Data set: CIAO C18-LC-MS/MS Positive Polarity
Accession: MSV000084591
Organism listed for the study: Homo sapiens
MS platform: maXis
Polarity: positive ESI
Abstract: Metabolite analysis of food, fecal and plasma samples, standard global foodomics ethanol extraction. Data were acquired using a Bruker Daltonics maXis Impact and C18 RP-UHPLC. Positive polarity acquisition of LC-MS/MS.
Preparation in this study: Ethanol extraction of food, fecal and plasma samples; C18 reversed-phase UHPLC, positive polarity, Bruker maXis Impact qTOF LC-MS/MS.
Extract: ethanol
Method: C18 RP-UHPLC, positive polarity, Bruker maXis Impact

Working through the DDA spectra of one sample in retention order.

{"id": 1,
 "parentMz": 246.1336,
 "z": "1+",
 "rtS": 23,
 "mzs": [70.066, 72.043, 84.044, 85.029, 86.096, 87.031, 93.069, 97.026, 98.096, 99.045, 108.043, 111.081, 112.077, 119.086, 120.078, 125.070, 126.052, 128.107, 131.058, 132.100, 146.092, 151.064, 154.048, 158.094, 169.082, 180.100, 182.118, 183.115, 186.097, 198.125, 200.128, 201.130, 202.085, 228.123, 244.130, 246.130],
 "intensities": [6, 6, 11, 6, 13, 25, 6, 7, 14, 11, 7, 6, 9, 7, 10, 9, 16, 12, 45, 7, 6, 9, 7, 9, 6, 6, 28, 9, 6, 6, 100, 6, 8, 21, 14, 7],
 "ion": ["C4H8N+ (loss of C7H12O5)", "", "C4H6NO+ (loss of C7H14O4)", "", "C5H12N+ (loss of C6H8O5)", "", "C7H9+ (loss of C4H11NO5)", "", "C6H12N+ (loss of C5H8O5)", "", "", "", "", "", "", "", "", "C7H14NO+ (loss of C4H6O4)", "", "", "", "", "", "", "", "C10H14NO2+ (loss of CH6O3)", "", "", "", "", "C10H18NO3+ (loss of CH2O2)", "", "", "", "", "C11H20NO5+ (precursor)"]}
Call: Composition C11H20NO5+; not identified further. This ion alone may not settle the call. Confidence 0.98.

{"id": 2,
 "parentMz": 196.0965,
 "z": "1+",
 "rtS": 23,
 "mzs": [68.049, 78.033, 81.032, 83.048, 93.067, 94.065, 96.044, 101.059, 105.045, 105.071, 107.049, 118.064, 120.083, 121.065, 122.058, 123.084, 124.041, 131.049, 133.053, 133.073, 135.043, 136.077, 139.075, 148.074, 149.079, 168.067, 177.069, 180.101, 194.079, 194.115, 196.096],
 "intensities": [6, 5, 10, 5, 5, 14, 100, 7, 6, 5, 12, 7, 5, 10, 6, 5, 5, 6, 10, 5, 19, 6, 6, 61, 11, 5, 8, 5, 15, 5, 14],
 "ion": ["C4H6N+ (loss of C6H8O3)", "C5H4N+ (loss of C5H10O3)", "C5H5O+ (loss of C5H9NO2)", "C5H7O+ (loss of C5H7NO2)", "", "C6H8N+ (loss of C4H6O3)", "C5H6NO+ (loss of C5H8O2)", "C5H9O2+ (loss of C5H5NO)", "", "", "C7H7O+ (loss of C3H7NO2)", "C8H8N+ (loss of C2H6O3)", "", "C8H9O+ (loss of C2H5NO2)", "", "", "", "C9H7O+ (loss of CH7NO2)", "", "", "C8H7O2+ (loss of C2H7NO)", "", "C8H11O2+ (loss of C2H3NO)", "C9H10NO+ (loss of CH4O2)", "", "", "", "", "", "", "C10H14NO3+ (precursor)"]}
Call: Composition C10H14NO3+; not identified further. Confidence 0.99.

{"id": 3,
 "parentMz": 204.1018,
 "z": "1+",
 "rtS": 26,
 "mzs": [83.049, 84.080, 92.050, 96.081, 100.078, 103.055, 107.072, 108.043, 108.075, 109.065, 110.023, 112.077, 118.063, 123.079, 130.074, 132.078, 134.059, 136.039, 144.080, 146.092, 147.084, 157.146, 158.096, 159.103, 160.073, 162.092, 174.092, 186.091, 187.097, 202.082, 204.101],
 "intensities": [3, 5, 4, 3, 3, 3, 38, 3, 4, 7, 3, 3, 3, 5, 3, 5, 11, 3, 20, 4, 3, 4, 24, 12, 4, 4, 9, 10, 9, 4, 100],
 "ion": ["C5H7O+ (loss of C7H7NO)", "C5H10N+ (loss of C7H4O2)", "C6H6N+ (loss of C6H8O2)", "C6H10N+ (loss of C6H4O2)", "", "C8H7+ (loss of C4H7NO2)", "C7H9N+•", "C6H6NO+ (loss of C6H8O)", "", "C7H9O+ (loss of C5H5NO)", "C5H4NO2+ (loss of C7H10)", "", "", "", "", "", "C8H8NO+ (loss of C4H6O)", "C7H6NO2+ (loss of C5H8)", "C10H10N+ (loss of C2H4O2)", "", "", "", "C11H12N+ (loss of CH2O2)", "C11H13N+•", "", "", "", "C12H12NO+ (loss of H2O)", "", "", "C12H14NO2+ (precursor)"]}
Call: Composition C12H14NO2+; not identified further. Confidence 0.99.
Ranked candidates for C12H13NO2 [M+H]+: Cc1ccc(Cc2ccc(CO)o2)cn1 (in silico), p=0.11 | something else, p=0.89

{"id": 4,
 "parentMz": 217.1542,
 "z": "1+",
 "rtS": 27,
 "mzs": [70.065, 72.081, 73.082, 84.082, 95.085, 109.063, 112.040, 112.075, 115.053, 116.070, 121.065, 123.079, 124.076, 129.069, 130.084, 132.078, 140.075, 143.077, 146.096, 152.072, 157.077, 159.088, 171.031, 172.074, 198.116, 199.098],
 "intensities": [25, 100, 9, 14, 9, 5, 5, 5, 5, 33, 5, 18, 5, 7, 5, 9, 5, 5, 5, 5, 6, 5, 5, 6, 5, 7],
 "ion": ["C4H8N+ (loss of C6H13NO3)", "C4H10N+ (loss of C6H11NO3)", "", "", "C7H11+ (loss of C3H10N2O3)", "", "C5H6NO2+ (loss of C5H15NO)", "C6H10NO+ (loss of C4H11NO2)", "C9H7+ (loss of CH14N2O3)", "C5H10NO2+ (loss of C5H11NO)", "C8H9O+ (loss of C2H12N2O2)", "", "C7H10NO+ (loss of C3H11NO2)", "", "", "", "", "", "C10H12N+ (loss of H9NO3)", "", "", "", "", "", "", ""]}
Call: C10H21N2O3+; most likely C10H20N2O3 as [M+H]+. No structure assigned. Class: Carboxylic acids and derivatives. Confidence 0.91.
Ranked candidates for C10H20N2O3 [M+H]+: Valylvaline, CC(C)C(N)C(=O)NC(C(=O)O)C(C)C, p=0.16 | something else, p=0.84

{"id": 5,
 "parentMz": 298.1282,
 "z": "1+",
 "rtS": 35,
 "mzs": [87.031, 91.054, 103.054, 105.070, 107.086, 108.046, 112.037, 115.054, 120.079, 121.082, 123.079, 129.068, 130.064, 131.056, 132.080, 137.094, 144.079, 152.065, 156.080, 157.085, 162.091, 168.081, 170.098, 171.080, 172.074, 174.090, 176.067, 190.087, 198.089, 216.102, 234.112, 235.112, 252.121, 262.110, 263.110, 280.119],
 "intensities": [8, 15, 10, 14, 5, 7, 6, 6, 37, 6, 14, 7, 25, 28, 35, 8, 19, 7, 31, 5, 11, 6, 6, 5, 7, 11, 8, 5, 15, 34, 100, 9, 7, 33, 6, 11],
 "ion": ["", "C7H7+", "C8H7+ (loss of C6H13NO6)", "", "C8H11+ (loss of C6H9NO6)", "", "", "C9H7+ (loss of C5H13NO6)", "C8H10N+ (loss of C6H10O6)", "", "", "", "C9H8N+ (loss of C5H12O6)", "", "C9H10N+ (loss of C5H10O6)", "", "", "", "C11H10N+ (loss of C3H10O6)", "", "C10H12NO+ (loss of C4H8O5)", "", "", "C12H11O+ (loss of C2H9NO5)", "", "", "", "", "", "C13H14NO2+ (loss of CH6O4)", "C13H16NO3+ (loss of CH2O2 + H2O)", "", "", "", "", ""]}
Call: C14H20NO6+; most likely C14H19NO6 as [M+H]+. No structure assigned. Class: Carboxylic acids and derivatives. Confidence 0.97.
Ranked candidates for C14H19NO6 [M+H]+: O=C(O)C(Cc1ccccc1)NCC1(O)OCC(O)C1O, p=0.28 | O=CC(NC(Cc1ccccc1)C(=O)O)C(O)C(O)CO (in silico), p=0.05 | O=C(O)C(Cc1ccccc1)N=CC(O)C(O)C(O)CO (in silico), p=0.03 | something else, p=0.64

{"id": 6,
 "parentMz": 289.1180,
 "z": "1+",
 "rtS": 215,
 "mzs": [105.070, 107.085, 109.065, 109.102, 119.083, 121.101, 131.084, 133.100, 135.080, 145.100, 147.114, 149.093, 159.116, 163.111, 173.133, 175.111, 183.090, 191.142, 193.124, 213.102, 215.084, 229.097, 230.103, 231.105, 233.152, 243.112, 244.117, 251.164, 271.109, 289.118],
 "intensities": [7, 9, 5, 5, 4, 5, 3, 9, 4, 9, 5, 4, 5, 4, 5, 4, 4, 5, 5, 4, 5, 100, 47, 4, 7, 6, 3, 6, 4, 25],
 "ion": ["C8H9+ (loss of C7H8N2O4)", "C8H11+ (loss of C7H6N2O4)", "", "", "", "C9H13+ (loss of C6H4N2O4)", "", "C10H13+ (loss of C5H4N2O4)", "C9H11O+ (loss of C6H6N2O3)", "C11H13+ (loss of C4H4N2O4)", "", "", "C12H15+ (loss of C3H2N2O4)", "C11H15O+ (loss of C4H2N2O3)", "", "", "", "", "", "C13H13N2O+ (loss of C2H4O3)", "", "C13H13N2O2+ (loss of C2H4O2)", "C13H14N2O2+•", "", "", "C14H15N2O2+ (loss of CH2O2)", "", "", "", "C15H17N2O4+ (precursor)"]}
Call: C15H17N2O4+; most likely C15H16N2O4 as [M+H]+. No structure assigned. Confidence 0.74.

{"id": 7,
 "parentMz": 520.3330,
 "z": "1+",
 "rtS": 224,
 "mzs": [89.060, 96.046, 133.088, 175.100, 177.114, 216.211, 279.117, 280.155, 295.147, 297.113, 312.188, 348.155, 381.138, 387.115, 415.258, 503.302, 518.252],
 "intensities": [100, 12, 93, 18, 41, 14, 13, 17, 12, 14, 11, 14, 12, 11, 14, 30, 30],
 "ion": ["C4H9O2+", "", "", "", "C11H15NO+•", "", "", "", "", "", "", "", "", "", "", "C22H47O12+ (loss of NH3)", ""]}
Call: Composition C22H50NO12+; not identified further. Class: Organooxygen compounds. Confidence 0.96.

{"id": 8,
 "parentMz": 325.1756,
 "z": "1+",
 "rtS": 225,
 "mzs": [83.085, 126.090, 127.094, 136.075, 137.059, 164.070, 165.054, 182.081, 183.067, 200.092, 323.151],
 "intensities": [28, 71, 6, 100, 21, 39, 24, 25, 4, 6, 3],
 "ion": ["C6H11+", "C7H12NO+ (loss of C9H13NO4)", "", "C8H10NO+ (loss of C8H15NO4)", "", "C9H10NO2+ (loss of C7H15NO3)", "C9H9O3+ (loss of C7H16N2O2)", "C9H12NO3+ (loss of C7H13NO2)", "", "", ""]}
Call: Best ion formula, uncertain: C16H25N2O5+. Confidence 0.58.

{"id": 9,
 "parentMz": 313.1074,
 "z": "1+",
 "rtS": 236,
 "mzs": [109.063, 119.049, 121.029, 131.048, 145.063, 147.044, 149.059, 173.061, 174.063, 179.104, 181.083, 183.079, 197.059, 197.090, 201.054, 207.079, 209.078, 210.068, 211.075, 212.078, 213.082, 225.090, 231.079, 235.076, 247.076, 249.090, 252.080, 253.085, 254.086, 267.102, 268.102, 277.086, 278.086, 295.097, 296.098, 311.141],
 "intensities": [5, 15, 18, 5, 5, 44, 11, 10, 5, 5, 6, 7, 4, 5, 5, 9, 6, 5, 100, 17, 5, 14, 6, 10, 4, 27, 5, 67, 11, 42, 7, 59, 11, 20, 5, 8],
 "ion": ["C7H9O+", "C8H7O+ (loss of C10H10O4)", "C7H5O2+ (loss of C11H12O3)", "", "C10H9O+ (loss of C8H8O4)", "C9H7O2+ (loss of C9H10O3)", "C9H9O2+ (loss of C9H8O3)", "", "", "", "", "C13H11O+ (loss of C5H6O4)", "C13H9O2+ (loss of C5H8O3)", "", "C12H9O3+ (loss of C6H8O2)", "C15H11O+ (loss of C3H6O4)", "", "", "C14H11O2+ (loss of C4H6O3)", "", "", "C15H13O2+ (loss of C3H4O3)", "C17H11O+ (loss of CH6O4)", "", "", "C17H13O2+ (loss of CH2O2 + H2O)", "", "C16H13O3+ (loss of C2H4O2)", "", "", "", "C18H13O3+ (loss of 2 H2O)", "", "", "", ""]}
Call: C18H17O5+; most likely C18H16O5 as [M+H]+. No structure assigned. Confidence 0.94.
Ranked candidates for C18H16O5 [M+H]+: O=C1CCc2ccc(O)c(c2)Oc2cccc(c2)C2OC2CO1, p=0.07 | Combretastatin D-1, O=C1CCc2ccc(O)c(c2)Oc2ccc(cc2)C2OC2CO1, p=0.03 | something else, p=0.90

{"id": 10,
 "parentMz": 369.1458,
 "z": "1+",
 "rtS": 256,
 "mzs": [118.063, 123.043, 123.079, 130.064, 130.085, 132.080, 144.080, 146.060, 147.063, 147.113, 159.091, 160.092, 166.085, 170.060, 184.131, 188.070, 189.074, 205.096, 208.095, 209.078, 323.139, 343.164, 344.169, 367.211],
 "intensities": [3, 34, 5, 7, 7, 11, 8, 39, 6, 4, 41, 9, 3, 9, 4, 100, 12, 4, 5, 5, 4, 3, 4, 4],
 "ion": ["", "", "", "C9H8N+", "C6H12NO2+", "C9H10N+", "C10H10N+", "C9H8NO+", "", "", "C10H11N2+", "", "", "C11H8NO+ (loss of C9H13NO4)", "", "C11H10NO2+ (loss of C9H11NO3)", "", "C11H13N2O2+ (loss of C9H8O3)", "", "", "", "", "", ""]}
Call: C20H21N2O5+; most likely C20H20N2O5 as [M+H]+. No structure assigned. Confidence 0.97.
Ranked candidates for C20H20N2O5 [M+H]+: O=C(CCc1ccc(O)c(O)c1)NC(Cc1c[nH]c2ccccc12)C(=O)O (in silico), p=0.20 | something else, p=0.80

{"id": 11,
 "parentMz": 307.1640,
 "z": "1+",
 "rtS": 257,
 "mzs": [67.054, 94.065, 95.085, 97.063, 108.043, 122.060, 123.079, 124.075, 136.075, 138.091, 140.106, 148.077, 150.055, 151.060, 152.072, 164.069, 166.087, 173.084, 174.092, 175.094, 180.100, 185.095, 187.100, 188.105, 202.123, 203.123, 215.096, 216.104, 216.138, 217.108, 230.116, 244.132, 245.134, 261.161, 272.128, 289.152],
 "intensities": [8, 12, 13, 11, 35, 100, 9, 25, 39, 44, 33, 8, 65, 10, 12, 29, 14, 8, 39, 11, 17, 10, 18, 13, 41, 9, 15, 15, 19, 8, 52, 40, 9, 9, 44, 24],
 "ion": ["C5H7+", "C6H8N+", "C7H11+", "", "C6H6NO+ (loss of C10H17NO3)", "C7H8NO+ (loss of C9H15NO3)", "", "C7H10NO+ (loss of C9H13NO3)", "C8H10NO+ (loss of C8H13NO3)", "C8H12NO+ (loss of C8H11NO3)", "C8H14NO+ (loss of C8H9NO3)", "", "C8H8NO2+ (loss of C8H15NO2)", "", "", "C9H10NO2+ (loss of C7H13NO2)", "", "", "", "", "C10H14NO2+ (loss of C6H9NO2)", "C13H13O+ (loss of C3H10N2O3)", "", "", "", "", "", "", "C14H18NO+ (loss of C2H5NO3)", "", "C14H16NO2+ (loss of C2H7NO2)", "C15H18NO2+ (loss of CH5NO2)", "", "", "C16H18NO3+ (loss of H2O + NH3)", "C16H21N2O3+ (loss of H2O)"]}
Call: Composition C16H23N2O4+; not identified further. Confidence 0.96.

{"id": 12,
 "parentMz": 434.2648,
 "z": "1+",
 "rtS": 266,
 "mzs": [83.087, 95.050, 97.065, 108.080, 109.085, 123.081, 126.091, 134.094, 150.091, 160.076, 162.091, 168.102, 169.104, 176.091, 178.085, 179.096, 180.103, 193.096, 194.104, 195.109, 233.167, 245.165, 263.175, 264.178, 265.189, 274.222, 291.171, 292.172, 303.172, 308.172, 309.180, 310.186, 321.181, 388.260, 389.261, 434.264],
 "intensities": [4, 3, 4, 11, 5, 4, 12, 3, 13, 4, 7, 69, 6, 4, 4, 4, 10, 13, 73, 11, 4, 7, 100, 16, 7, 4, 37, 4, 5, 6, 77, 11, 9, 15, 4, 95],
 "ion": ["", "", "C6H9O+", "C7H10N+", "", "", "C7H12NO+", "", "C9H12NO+", "", "C10H12NO+", "C9H14NO2+", "", "", "C10H12NO2+", "", "", "C10H13N2O2+", "C10H14N2O2+•", "", "", "C15H21N2O+ (loss of C8H15NO4)", "C15H23N2O2+ (loss of C8H13NO3)", "", "C15H25N2O2+ (loss of C8H11NO3)", "", "", "", "", "", "C16H25N2O4+ (loss of C7H11NO)", "", "C17H25N2O4+ (loss of C6H11NO)", "", "", "C23H36N3O5+ (precursor)"]}
Call: Composition C23H36N3O5+; not identified further. Confidence 0.94.

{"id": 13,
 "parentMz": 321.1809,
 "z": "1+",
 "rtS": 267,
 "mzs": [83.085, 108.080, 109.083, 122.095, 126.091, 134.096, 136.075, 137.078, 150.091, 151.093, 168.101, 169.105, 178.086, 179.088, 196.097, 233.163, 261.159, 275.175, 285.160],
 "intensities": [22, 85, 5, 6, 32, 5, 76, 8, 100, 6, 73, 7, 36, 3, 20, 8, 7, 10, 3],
 "ion": ["C6H11+", "C7H10N+", "", "C8H12N+ (loss of C9H13NO4)", "C7H12NO+ (loss of C10H13NO3)", "C9H12N+ (loss of C8H13NO4)", "C8H10NO+ (loss of C9H15NO3)", "", "C9H12NO+ (loss of C8H13NO3)", "", "C9H14NO2+ (loss of C8H11NO2)", "", "C10H12NO2+ (loss of C7H13NO2)", "", "C10H14NO3+ (loss of C7H11NO)", "C14H21N2O+ (loss of C3H4O3)", "C15H21N2O2+ (loss of C2H4O2)", "C16H23N2O2+ (loss of CH2O2)", ""]}
Call: C17H25N2O4+; most likely C17H24N2O4 as [M+H]+. No structure assigned. Confidence 0.91.

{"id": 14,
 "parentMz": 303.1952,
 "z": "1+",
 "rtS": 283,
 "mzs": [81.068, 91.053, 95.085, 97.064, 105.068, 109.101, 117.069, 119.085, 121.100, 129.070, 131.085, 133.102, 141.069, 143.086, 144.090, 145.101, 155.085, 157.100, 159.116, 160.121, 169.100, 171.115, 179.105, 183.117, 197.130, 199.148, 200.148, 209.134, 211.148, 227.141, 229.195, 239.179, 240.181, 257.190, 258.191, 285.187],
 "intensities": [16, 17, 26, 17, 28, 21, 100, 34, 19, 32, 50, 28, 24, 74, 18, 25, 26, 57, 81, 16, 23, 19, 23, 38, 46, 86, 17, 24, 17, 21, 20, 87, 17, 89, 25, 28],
 "ion": ["", "C7H7+", "C7H11+", "C6H9O+", "", "C8H13+ (loss of C11H14O3)", "C9H9+ (loss of C10H18O3)", "C9H11+ (loss of C10H16O3)", "C9H13+ (loss of C10H14O3)", "C10H9+ (loss of C9H18O3)", "C10H11+ (loss of C9H16O3)", "", "C11H9+ (loss of C8H18O3)", "C11H11+ (loss of C8H16O3)", "", "C11H13+ (loss of C8H14O3)", "C12H11+ (loss of C7H16O3)", "C12H13+ (loss of C7H14O3)", "C12H15+ (loss of C7H12O3)", "", "C13H13+ (loss of C6H14O3)", "C13H15+ (loss of C6H12O3)", "C11H15O2+ (loss of C8H12O)", "C14H15+ (loss of C5H12O3)", "", "C15H19+ (loss of C4H8O3)", "", "", "C16H19+ (loss of C3H8O3)", "C16H19O+ (loss of C3H8O2)", "", "", "", "", "", ""]}
Call: Composition C19H27O3+; not identified further. Confidence 1.00.

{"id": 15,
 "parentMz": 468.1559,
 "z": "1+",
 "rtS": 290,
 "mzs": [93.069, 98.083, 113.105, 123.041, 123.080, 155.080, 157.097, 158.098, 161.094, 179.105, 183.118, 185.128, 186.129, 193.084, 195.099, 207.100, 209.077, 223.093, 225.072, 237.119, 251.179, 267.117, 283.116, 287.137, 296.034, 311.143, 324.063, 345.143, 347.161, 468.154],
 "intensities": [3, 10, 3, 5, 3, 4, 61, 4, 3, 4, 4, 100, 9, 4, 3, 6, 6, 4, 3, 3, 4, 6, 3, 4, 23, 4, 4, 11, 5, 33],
 "ion": ["", "", "", "", "", "", "C7H13N2O2+", "", "", "", "", "C9H17N2O2+", "", "", "", "", "", "", "", "", "", "", "", "", "C14H9F3NOS+ (loss of C8H16N2O2)", "", "", "", "C21H22F3O+ (loss of CH3N3O2S)", "C22H25F3N3O3S+ (precursor)"]}
Call: C22H25F3N3O3S+; most likely C22H24F3N3O3S as [M+H]+. No structure assigned. Confidence 0.97.
Ranked candidates for C22H24F3N3O3S [M+H]+: O=C(O)CN1CCN(CCCN2c3ccc(O)cc3Sc3ccc(C(F)(F)F)cc32)CC1 (in silico), p=0.14 | O=C(O)CN1CCN(CCCN2c3ccccc3S(=O)c3ccc(C(F)(F)F)cc32)CC1 (in silico), p=0.07 | something else, p=0.79

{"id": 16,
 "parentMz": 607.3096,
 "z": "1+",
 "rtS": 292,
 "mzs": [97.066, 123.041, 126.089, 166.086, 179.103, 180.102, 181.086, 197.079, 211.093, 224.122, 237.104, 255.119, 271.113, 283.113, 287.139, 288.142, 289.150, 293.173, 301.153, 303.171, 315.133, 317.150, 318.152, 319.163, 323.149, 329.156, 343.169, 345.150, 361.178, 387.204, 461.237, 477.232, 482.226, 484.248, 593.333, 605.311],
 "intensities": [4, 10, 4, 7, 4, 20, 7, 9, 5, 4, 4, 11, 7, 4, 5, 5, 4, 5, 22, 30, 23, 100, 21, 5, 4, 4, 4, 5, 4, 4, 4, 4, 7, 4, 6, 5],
 "ion": ["", "", "", "C9H12NO2+", "", "C10H14NO2+", "", "", "", "", "", "", "", "", "C16H19N2O3+", "C13H22NO6+", "", "C17H25O4+", "C17H21N2O3+", "C20H21N3+•", "C17H19N2O4+", "C20H19N3O+•", "", "C17H23N2O4+", "", "", "C24H23O2+", "", "C24H25O3+", "", "", "", "C26H32N3O6+ (loss of C7H11NO)", "", "", ""]}
Call: C33H43N4O7+; most likely C33H42N4O7 as [M+H]+. No structure assigned. Class: Tetrapyrroles and derivatives. Confidence 0.93.
Ranked candidates for C33H42N4O7 [M+H]+: C=CC1=C(C)C(Cc2[nH]c(Cc3[nH]c(C=C4NC(=O)C(C)C4CC)c(C)c3CCC(=O)O)c(CC(O)C(=O)O)c2C)NC1=O, p=0.08 | C=CC1=C(C)C(Cc2[nH]c(Cc3[nH]c(C=C4NC(=O)C(C)C4CCO)c(C)c3CCC(=O)O)c(CCC(=O)O)c2C)NC1=O, p=0.04 | C=CC1=C(C)C(Cc2[nH]c(Cc3[nH]c(C=C4NC(=O)C(C)C4C(C)O)c(C)c3CCC(=O)O)c(CCC(=O)O)c2C)NC1=O, p=0.04 | CC=C1C(=O)NC(Cc2[nH]c(Cc3[nH]c(C=C4NC(=O)C(C)C4CC)c(C)c3CCC(=O)O)c(CCC(=O)O)c2C)C1=CO, p=0.03 | something else, p=0.81

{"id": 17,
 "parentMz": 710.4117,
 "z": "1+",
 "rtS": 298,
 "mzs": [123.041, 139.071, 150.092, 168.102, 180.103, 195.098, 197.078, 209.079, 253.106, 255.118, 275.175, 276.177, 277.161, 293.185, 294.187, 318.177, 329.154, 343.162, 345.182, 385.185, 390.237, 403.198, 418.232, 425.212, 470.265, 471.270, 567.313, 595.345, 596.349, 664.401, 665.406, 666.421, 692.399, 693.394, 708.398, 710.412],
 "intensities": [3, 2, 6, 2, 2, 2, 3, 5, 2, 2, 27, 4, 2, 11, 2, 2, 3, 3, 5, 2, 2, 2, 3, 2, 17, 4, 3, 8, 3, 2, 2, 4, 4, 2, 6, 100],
 "ion": ["", "", "C6H13FNO2+", "C6H15FNO3+", "C7H15FNO3+", "", "", "", "", "", "", "", "C9H21N6O4+", "", "", "", "", "", "", "", "", "", "", "", "", "", "C29H41N7O5+•", "C31H45N7O5+•", "", "", "", "C35H53FN9O3+ (loss of CO2)", "C36H51FN9O4+ (loss of H2O)", "", "", "C36H53FN9O5+ (precursor)"]}
Call: C36H53FN9O5+ fits the precursor and fragments; [M+H]+ of C36H52FN9O5. Structure not assigned.

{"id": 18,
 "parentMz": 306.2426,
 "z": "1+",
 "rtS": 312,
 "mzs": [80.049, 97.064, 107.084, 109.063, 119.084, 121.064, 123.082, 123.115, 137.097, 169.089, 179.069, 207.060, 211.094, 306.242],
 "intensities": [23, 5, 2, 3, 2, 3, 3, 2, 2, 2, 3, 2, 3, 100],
 "ion": ["C5H6N+", "C6H9O+", "C8H11+ (loss of C11H21NO2)", "C7H9O+ (loss of C12H23NO)", "C9H11+ (loss of C10H21NO2)", "C8H9O+ (loss of C11H23NO)", "", "", "", "", "", "", "", "C19H32NO2+ (precursor)"]}
Call: Composition C19H32NO2+; not identified further. Confidence 0.95.
